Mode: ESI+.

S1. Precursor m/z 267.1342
small peaks: 221.128 [C12H17N2O2+ loss of CH2O2]	267.132 [precursor]	58.066 [C3H8N+]	196.935	150.031	65.993	62.996
mid-size peaks: 120.081 [C8H10N+ phenylalanine immonium]	56.050 [C3H6N+]	153.041
big peaks: 74.060 [C3H8NO+]	166.086 [C9H12NO2+]
Annotation: Neutral formula C13H18N2O4 ([M+H]+); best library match H-Thr-Phe-OH, SMILES CC(O)C(N)C(=O)NC(Cc1ccccc1)C(=O)O. Observed at 51 s.

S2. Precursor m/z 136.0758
small peaks: 55.935	110.035	72.937	129.003	94.040	84.081	81.070
mid-size peaks: 56.965	119.049 [C8H7O+ loss of NH3]	118.065 [C8H8N+ loss of H2O]
big peaks: 91.054 [C7H7+ loss of CH3NO]	136.076 [precursor]
Annotation: The ion is C8H10NO+. Observed at 36 s.

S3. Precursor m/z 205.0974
small peaks: 118.065 [C8H8N+ loss of C3H5NO2]	132.081 [C9H10N+ loss of C2H3NO2]	187.004	72.913	64.976	53.072
mid-size peaks: 120.081	144.081 [C10H10N+ loss of CH3NO2]	159.092 [C10H11N2+ loss of CH2O2]
big peaks: 188.071 [C11H10NO2+ loss of NH3]	146.060 [C9H8NO+ loss of C2H5NO]
Annotation: Tryptophan, C11H12N2O2, [M+H]+, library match (level 2). SMILES NC(Cc1c[nH]c2ccccc12)C(=O)O Alternative with the same formula: O=C(O)CNCc1c[nH]c2ccccc12. Observed at 48 s.

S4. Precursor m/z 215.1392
small peaks: 86.097 [C5H12N+]	187.144	55.055 [C4H7+]	84.960	176.938	74.060 [C3H8NO+]	101.072	84.081 [C5H10N+]
mid-size peaks: 70.065 [C4H8N+ pyrrolinium (proline/pyrrolidine immonium)]	215.140 [precursor]
big peaks: 116.071 [C5H10NO2+ loss of C5H9NO]	72.081 [C4H10N+ valine immonium]
Annotation: C10H18N2O3, seen as [M+H]+. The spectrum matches Valylproline, CC(C)C(N)C(=O)N1CCCC1C(=O)O (MSI level 2). Observed at 28 s.

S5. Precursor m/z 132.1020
small peaks: 59.073	117.990	69.070 [C5H9+ loss of CH5NO2]	90.055 [C3H8NO2+ loss of C3H6]	100.024	58.954	122.019	99.004	60.081
mid-size peaks: 58.066 [C3H8N+ loss of C3H6O2]	90.903
big peaks: 132.102 [precursor]	86.097 [C5H12N+ loss of CH2O2]
Annotation: The ion is C6H14NO2+. May be an in-source fragment. Observed at 19 s.

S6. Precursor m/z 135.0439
small peaks: 93.070	107.085	91.054 [C7H7+ loss of CO2]	84.902	63.027	93.946	95.049	68.944
mid-size peaks: 79.054 [C6H7+ loss of C2O2]
big peaks: 107.049 [C7H7O+ loss of CO]	135.044 [precursor]
Annotation: The ion is C8H7O2+. Observed at 52 s.

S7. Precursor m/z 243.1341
small peaks: 83.060	84.081 [C5H10N+]	69.070 [C5H9+]	243.132 [precursor]	141.066	129.102	58.066	225.124 [C11H17N2O3+ loss of H2O]	197.165	208.184	102.055	145.144	60.947
mid-size peaks: 132.102 [C6H14NO2+]	129.066 [C5H9N2O2+]
big peaks: 86.097 [C5H12N+]	84.045 [C4H6NO+]	197.129 [C10H17N2O2+ loss of CH2O2]
Annotation: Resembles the [M+H]+ spectrum of Pyroglutamylvaline (CC(C)C(NC(=O)C1CCC(=O)N1)C(=O)O, m/z 229.1183); the precursor differs by +CH2. Ion C11H19N2O4+, neutral C11H18N2O4. Most simply one more CH2 (methylated form or homolog), position undetermined. Treat the relationship as a lead only. Observed at 34 s.

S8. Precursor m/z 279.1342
small peaks: 215.139	119.049 [C8H7O+]	91.054 [C7H7+ benzyl/tropylium]	114.055 [C5H8NO2+]	81.070	149.023	95.086	86.097	147.044 [C9H7O2+]	74.060	262.107 [C14H16NO4+ loss of NH3]	67.054	84.081	190.159	169.133	141.102	56.050
mid-size peaks: 70.065 [C4H8N+ pyrrolinium (proline/pyrrolidine immonium)]	279.135 [precursor]
big peaks: 136.076 [C8H10NO+ tyrosine immonium]	116.071 [C5H10NO2+]
Annotation: C14H18N2O4, seen as [M+H]+. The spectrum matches tyrosyl-proline, C(c1ccc(O)cc1)C(N)C(=O)N1CCCC1C(=O)O (MSI level 2). Observed at 32 s.

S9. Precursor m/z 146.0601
small peaks: 122.019	124.015	112.112	123.965	123.023	84.081	86.096	87.044	129.139	57.037
mid-size peaks: 118.065 [C8H8N+ loss of CO]	72.081	128.050 [C9H6N+ loss of H2O]
big peaks: 146.060 [precursor]
Annotation: The ion is C9H8NO+. Observed at 38 s.

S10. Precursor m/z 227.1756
small peaks: 113.107 [C6H13N2+]	88.881
mid-size peaks: 86.096 [C5H12N+]	96.081 [C6H10N+]	209.165 [C12H21N2O+ loss of H2O]	114.091 [C6H12NO+]
big peaks: 227.176 [precursor]
Annotation: The ion is C12H23N2O2+. Observed at 46 s.

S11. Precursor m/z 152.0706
small peaks: 134.060	135.030	128.046	110.035
mid-size peaks: 152.071 [precursor]
big peaks: 107.049 [C7H7O+ loss of CH3NO]
Annotation: The ion is C8H10NO2+. May be an in-source fragment. Observed at 34 s.

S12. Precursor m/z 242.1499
small peaks: 129.066	197.128	56.050	222.262	162.970	84.045
mid-size peaks: 196.145 [C10H18N3O+ loss of CH2O2]	129.102 [C6H13N2O+]	86.097 [C5H12N+]	58.066 [C3H8N+]	84.081 [C5H10N+]
big peaks: 83.061 [C4H7N2+]	242.151 [precursor]
Annotation: The ion is C11H20N3O3+. Observed at 34 s.

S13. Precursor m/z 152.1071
small peaks: 109.051
mid-size peaks: 135.030	110.035	128.045
big peaks: 107.049 [C7H7O+ loss of C2H7N]	152.107 [precursor]
Annotation: The ion is C9H14NO+. Observed at 29 s.

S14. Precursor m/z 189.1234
small peaks: 75.056 [C2H7N2O+]	60.081 [C3H10N+]	160.075	72.081 [C4H10N+]	132.079	69.070	174.143	120.080	189.123 [precursor]	73.927
mid-size peaks: 132.102 [C6H14NO2+ loss of C2H3NO]	143.118 [C7H15N2O+ loss of CH2O2]	84.081 [C5H10N+]	130.086 [C6H12NO2+ loss of C2H5NO]
big peaks: 86.097 [C5H12N+]
Annotation: Ion C8H17N2O3+, likely [M+H]+ of C8H16N2O3; structure open. Likely class: Carboxylic acids and derivatives. Observed at 33 s.
Candidates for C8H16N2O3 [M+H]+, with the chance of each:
  Gly-Ile, CCC(C)C(NC(=O)CN)C(=O)O 0.15
  Gly-Leu, CC(C)CC(NC(=O)CN)C(=O)O 0.12
  none of these 0.73

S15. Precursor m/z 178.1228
small peaks: 121.085	137.046	132.081 [C9H10N+ loss of C2H6O]	80.079	68.933	62.893
mid-size peaks: 119.049 [C8H7O+ loss of C3H9N]	91.054 [C7H7+ loss of C4H9NO]	56.965	58.066 [C3H8N+]	172.954	172.941
big peaks: 178.123 [precursor]
Annotation: The ion is C11H16NO+. Observed at 54 s.
Candidates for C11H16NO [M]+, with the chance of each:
  (2-formylphenyl)methyl-trimethylazanium, C[N+](C)(C)Cc1ccccc1C=O 0.35
  (3-formylphenyl)methyl-trimethylazanium, C[N+](C)(C)Cc1cccc(C=O)c1 0.12
  trimethyl(phenacyl)azanium, C[N+](C)(C)CC(=O)c1ccccc1 0.12
  (4-formylphenyl)methyl-trimethylazanium, C[N+](C)(C)Cc1ccc(C=O)cc1 0.05
  [(E)-2-(4-hydroxyphenyl)ethenyl]-trimethylazanium, C[N+](C)(C)C=Cc1ccc(O)cc1 0.03
  none of these 0.33

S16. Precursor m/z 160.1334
small peaks: 55.055 [C4H7+]	83.049 [C5H7O+ loss of C3H11NO]	58.066	59.050	133.035	113.964	71.069	116.107
mid-size peaks: 101.060 [C5H9O2+ loss of C3H9N]	60.081 [C3H10N+]	116.047
big peaks: 160.133 [precursor]
Annotation: The ion is C8H18NO2+. Observed at 20 s.

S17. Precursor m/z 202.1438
small peaks: 100.076 [C5H10NO+]	86.097 [C5H12N+]	88.076 [C4H10NO+]	178.970	69.070	72.045	138.127	84.081
mid-size peaks: 202.143 [precursor]	58.066 [C3H8N+]
big peaks: 156.138 [C9H18NO+ loss of CH2O2]
Annotation: Ion C10H20NO3+, likely [M+H]+ of C10H19NO3; structure open. Observed at 36 s.
Candidates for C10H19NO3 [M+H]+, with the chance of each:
  CC(=O)C(C)NC(CC(C)C)C(=O)O (in silico) 0.08
  CCC(C)C(NC(C)C(C)=O)C(=O)O (in silico) 0.07
  none of these 0.85

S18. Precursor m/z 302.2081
small peaks: 62.060 [C2H8NO+]	259.318	286.184	145.038	104.927	64.987 [HO4+]	73.951	85.869
mid-size peaks: 72.081 [C4H10N+]	123.117 [C9H15+]	213.159 [C11H21N2O2+ loss of C3H7NO2]	58.066 [C3H8N+]	84.081 [C5H10N+]
big peaks: 86.097 [C5H12N+]	102.091 [C5H12NO+]	185.165 [C10H21N2O+]
Annotation: Ion C14H28N3O4+, likely [M+H]+ of C14H27N3O4; structure open. Observed at 41 s.

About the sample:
Source given for the study: environmental samples
MS platform: Q Exactive
Preparation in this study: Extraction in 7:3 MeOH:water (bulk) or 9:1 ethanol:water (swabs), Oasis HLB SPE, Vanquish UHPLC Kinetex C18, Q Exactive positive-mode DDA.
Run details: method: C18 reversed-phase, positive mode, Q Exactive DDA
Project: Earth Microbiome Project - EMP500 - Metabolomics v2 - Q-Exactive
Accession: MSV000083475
